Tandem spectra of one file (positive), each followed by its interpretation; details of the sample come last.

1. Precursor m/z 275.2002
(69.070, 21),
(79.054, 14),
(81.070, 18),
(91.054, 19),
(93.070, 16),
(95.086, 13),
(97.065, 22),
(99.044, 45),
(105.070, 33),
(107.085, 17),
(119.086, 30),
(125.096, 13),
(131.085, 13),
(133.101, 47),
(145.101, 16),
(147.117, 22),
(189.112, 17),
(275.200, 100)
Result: Ion formula C18H27O2+; adduct and structure open. Class: Fatty Acyls. Elutes at 169 s.
Peak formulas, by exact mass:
  275.200 C18H27O2+ precursor
  147.117 C11H15+
  145.101 C11H13+
  133.101 C10H13+
  131.085 C10H11+
  125.096 C8H13O+
  119.086 C9H11+
  107.085 C8H11+
  105.070 C8H9+
  99.044 C5H7O2+
  97.065 C6H9O+
  95.086 C7H11+
  93.070 C7H9+
  91.054 C7H7+
  81.070 C6H9+
  79.054 C6H7+
  69.070 C5H9+

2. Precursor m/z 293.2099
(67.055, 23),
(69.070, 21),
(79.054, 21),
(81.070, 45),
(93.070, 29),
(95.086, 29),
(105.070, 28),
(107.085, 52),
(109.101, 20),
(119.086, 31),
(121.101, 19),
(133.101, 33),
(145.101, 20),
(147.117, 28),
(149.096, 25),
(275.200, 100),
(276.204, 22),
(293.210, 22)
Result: Ion formula C18H29O3+; adduct and structure open. Class: Fatty Acyls. Elutes at 170 s.
Peak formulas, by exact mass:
  293.210 C18H29O3+ precursor
  275.200 C18H27O2+ loss of H2O
  149.096 C10H13O+
  147.117 C11H15+
  145.101 C11H13+
  133.101 C10H13+
  121.101 C9H13+
  119.086 C9H11+
  109.101 C8H13+
  107.085 C8H11+
  105.070 C8H9+
  95.086 C7H11+
  93.070 C7H9+
  81.070 C6H9+
  79.054 C6H7+
  69.070 C5H9+
  67.055 C5H7+

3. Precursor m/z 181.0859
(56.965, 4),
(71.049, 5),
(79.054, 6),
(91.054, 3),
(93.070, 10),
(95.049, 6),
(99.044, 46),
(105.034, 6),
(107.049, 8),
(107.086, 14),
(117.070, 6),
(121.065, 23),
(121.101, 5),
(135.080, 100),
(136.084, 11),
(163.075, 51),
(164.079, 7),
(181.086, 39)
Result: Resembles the [M+H]+ spectrum of Phloroglucinol (Oc1cc(O)cc(O)c1, m/z 127.0390); the precursor differs by +C4H6. So [M+H]+ of C10H12O3. The scaffold is a hypothesis. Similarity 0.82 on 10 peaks. Elutes at 171 s.
Peak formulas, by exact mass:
  181.086 C10H13O3+ precursor
  163.075 C10H11O2+ loss of H2O
  135.080 C9H11O+ loss of CH2O2
  121.065 C8H9O+ loss of C2H4O2
  107.086 C8H11+ loss of C2H2O3
  99.044 C5H7O2+ loss of C5H6O
  71.049 C4H7O+

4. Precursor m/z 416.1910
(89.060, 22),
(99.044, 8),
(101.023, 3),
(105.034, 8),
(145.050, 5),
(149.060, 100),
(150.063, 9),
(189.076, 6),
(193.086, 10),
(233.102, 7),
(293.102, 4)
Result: C19H30NO9+; most likely C19H26O9 as [M+NH4]+. No structure assigned. Class: Benzene and substituted derivatives. Elutes at 173 s.
Ranked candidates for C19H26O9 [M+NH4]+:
  0.21 O=C(CCC(=O)OCCOCCOC(=O)c1ccccc1)OCCOCCO (in silico)
  0.79 other
Peak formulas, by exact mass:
  233.102 C10H17O6+
  193.086 C11H13O3+
  189.076 C8H13O5+
  149.060 C9H9O2+
  145.050 C6H9O4+
  105.034 C7H5O+
  99.044 C5H7O2+
  89.060 C4H9O2+

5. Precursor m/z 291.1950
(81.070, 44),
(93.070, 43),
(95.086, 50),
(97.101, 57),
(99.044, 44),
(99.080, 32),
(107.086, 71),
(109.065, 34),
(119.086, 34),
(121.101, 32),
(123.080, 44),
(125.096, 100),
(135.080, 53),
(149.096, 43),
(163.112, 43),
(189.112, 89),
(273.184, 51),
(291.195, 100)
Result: Ion formula C18H27O3+; adduct and structure open. Elutes at 174 s.
Peak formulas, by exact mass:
  291.195 C18H27O3+ precursor
  273.184 C18H25O2+ loss of H2O
  163.112 C11H15O+
  149.096 C10H13O+
  135.080 C9H11O+
  125.096 C8H13O+
  123.080 C8H11O+
  121.101 C9H13+
  119.086 C9H11+
  109.065 C7H9O+
  107.086 C8H11+
  99.080 C6H11O+
  99.044 C5H7O2+
  97.101 C7H13+
  95.086 C7H11+
  93.070 C7H9+
  81.070 C6H9+

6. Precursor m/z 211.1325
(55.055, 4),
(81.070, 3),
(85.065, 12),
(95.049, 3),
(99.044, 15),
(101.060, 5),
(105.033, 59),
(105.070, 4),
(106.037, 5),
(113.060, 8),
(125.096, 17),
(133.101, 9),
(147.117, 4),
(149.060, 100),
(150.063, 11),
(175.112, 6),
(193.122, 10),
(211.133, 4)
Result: Ion formula C12H19O3+; adduct and structure open. Elutes at 176 s.
Peak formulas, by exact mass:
  211.133 C12H19O3+ precursor
  193.122 C12H17O2+ loss of H2O
  175.112 C12H15O+ loss of 2 H2O
  149.060 C9H9O2+ loss of C3H10O
  147.117 C11H15+ loss of CH2O2 + H2O
  133.101 C10H13+ loss of C2H6O3
  125.096 C8H13O+ loss of C4H6O2
  113.060 C6H9O2+ loss of C6H10O
  105.033 C7H5O+
  101.060 C5H9O2+
  99.044 C5H7O2+
  85.065 C5H9O+

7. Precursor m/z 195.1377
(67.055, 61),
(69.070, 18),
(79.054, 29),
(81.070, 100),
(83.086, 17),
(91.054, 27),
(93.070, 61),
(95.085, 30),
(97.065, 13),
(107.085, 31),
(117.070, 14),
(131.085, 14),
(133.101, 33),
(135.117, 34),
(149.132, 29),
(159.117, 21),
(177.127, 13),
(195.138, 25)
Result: Ion formula C12H19O2+; adduct and structure open. Elutes at 177 s.
Peak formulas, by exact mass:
  195.138 C12H19O2+ precursor
  177.127 C12H17O+ loss of H2O
  159.117 C12H15+ loss of 2 H2O
  149.132 C11H17+ loss of CH2O2
  135.117 C10H15+ loss of C2H4O2
  133.101 C10H13+ loss of C2H6O2
  131.085 C10H11+ loss of C2H8O2
  117.070 C9H9+ loss of C3H10O2
  107.085 C8H11+ loss of C4H8O2
  97.065 C6H9O+ loss of C6H10O
  95.085 C7H11+
  93.070 C7H9+
  91.054 C7H7+
  83.086 C6H11+
  81.070 C6H9+
  79.054 C6H7+
  69.070 C5H9+
  67.055 C5H7+

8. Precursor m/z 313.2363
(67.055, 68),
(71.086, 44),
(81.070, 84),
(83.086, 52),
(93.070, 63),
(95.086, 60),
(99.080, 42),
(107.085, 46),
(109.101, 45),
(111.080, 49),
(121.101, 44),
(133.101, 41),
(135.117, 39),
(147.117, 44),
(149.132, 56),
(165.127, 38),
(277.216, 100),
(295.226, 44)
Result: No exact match. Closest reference: FA 18:2;O3 ([M+H-H2O]+ 311.2217), shifted by +2.0157 (+H2). That gives C18H33O4+. Probably two more hydrogens (a reduced form); the site is not known. Treat the relationship as a lead only. Elutes at 177 s.
Peak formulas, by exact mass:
  295.226 C18H31O3+ loss of H2O
  277.216 C18H29O2+ loss of 2 H2O
  165.127 C11H17O+
  149.132 C11H17+
  147.117 C11H15+
  135.117 C10H15+
  133.101 C10H13+
  121.101 C9H13+
  111.080 C7H11O+
  109.101 C8H13+
  107.085 C8H11+
  99.080 C6H11O+
  95.086 C7H11+
  93.070 C7H9+
  83.086 C6H11+
  81.070 C6H9+
  71.086 C5H11+
  67.055 C5H7+

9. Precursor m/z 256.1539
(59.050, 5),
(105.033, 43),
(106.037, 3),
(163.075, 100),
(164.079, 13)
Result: C13H22NO4+; most likely C13H18O4 as [M+NH4]+. No structure assigned. Class: Benzene and substituted derivatives. Elutes at 177 s.
Ranked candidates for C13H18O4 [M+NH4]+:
  0.13 1-(2-hydroxypropoxy)propan-2-yl benzoate, CC(O)COCC(C)OC(=O)c1ccccc1
  0.10 1-(1-hydroxypropan-2-yloxy)propan-2-yl benzoate, CC(CO)OCC(C)OC(=O)c1ccccc1
  0.04 2-(2-hydroxypropoxy)propyl benzoate, CC(O)COC(C)COC(=O)c1ccccc1
  0.03 2-(1-hydroxypropan-2-yloxy)propyl benzoate, CC(CO)OC(C)COC(=O)c1ccccc1
  0.70 other
Peak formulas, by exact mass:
  163.075 C10H11O2+ loss of C3H11NO2
  105.033 C7H5O+
  59.050 C3H7O+

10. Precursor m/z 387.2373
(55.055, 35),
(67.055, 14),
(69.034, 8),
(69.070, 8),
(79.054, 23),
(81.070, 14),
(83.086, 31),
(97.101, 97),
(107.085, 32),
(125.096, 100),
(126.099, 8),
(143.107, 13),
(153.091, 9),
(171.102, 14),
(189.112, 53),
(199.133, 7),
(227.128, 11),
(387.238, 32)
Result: Ion formula C20H35O7+; adduct and structure open. Elutes at 177 s.
Peak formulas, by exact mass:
  387.238 C20H35O7+ precursor
  227.128 C12H19O4+
  199.133 C11H19O3+
  189.112 C9H17O4+
  171.102 C9H15O3+
  153.091 C9H13O2+
  143.107 C8H15O2+
  125.096 C8H13O+
  107.085 C8H11+
  97.101 C7H13+
  83.086 C6H11+
  81.070 C6H9+
  79.054 C6H7+
  69.070 C5H9+
  69.034 C4H5O+
  67.055 C5H7+
  55.055 C4H7+

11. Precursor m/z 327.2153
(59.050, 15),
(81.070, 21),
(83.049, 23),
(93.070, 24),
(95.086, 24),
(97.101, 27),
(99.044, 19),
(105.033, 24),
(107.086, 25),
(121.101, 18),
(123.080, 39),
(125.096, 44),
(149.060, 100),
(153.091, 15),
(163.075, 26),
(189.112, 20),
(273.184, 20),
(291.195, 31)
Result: C18H31O5+; most likely C18H30O5 as [M+H]+. No structure assigned. Elutes at 181 s.
Peak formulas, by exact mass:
  291.195 C18H27O3+ loss of 2 H2O
  273.184 C18H25O2+ loss of 3 H2O
  189.112 C9H17O4+
  163.075 C10H11O2+
  153.091 C9H13O2+
  149.060 C9H9O2+
  125.096 C8H13O+
  123.080 C8H11O+
  121.101 C9H13+
  107.086 C8H11+
  105.033 C7H5O+
  99.044 C5H7O2+
  97.101 C7H13+
  95.086 C7H11+
  93.070 C7H9+
  83.049 C5H7O+
  81.070 C6H9+
  59.050 C3H7O+

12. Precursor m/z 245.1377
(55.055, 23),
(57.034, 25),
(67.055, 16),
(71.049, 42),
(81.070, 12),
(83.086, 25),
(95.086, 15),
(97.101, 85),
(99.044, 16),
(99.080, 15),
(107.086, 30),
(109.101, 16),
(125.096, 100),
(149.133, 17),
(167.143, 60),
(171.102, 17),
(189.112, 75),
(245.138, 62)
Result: Ion formula C12H21O5+; adduct and structure open. Elutes at 182 s.
Peak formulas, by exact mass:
  245.138 C12H21O5+ precursor
  189.112 C9H17O4+ loss of C3H4O
  171.102 C9H15O3+ loss of C3H6O2
  167.143 C11H19O+ loss of CH2O4
  149.133 C11H17+ loss of CH4O5
  125.096 C8H13O+
  109.101 C8H13+
  107.086 C8H11+
  99.080 C6H11O+
  99.044 C5H7O2+
  97.101 C7H13+
  95.086 C7H11+
  83.086 C6H11+
  81.070 C6H9+
  71.049 C4H7O+
  67.055 C5H7+
  57.034 C3H5O+
  55.055 C4H7+

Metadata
Species: Homo sapiens
Acquired on: Q Exactive
Time: day 3
Method: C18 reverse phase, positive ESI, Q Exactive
Material: oral cavity swab
Extract: ethanol-water (9:1)
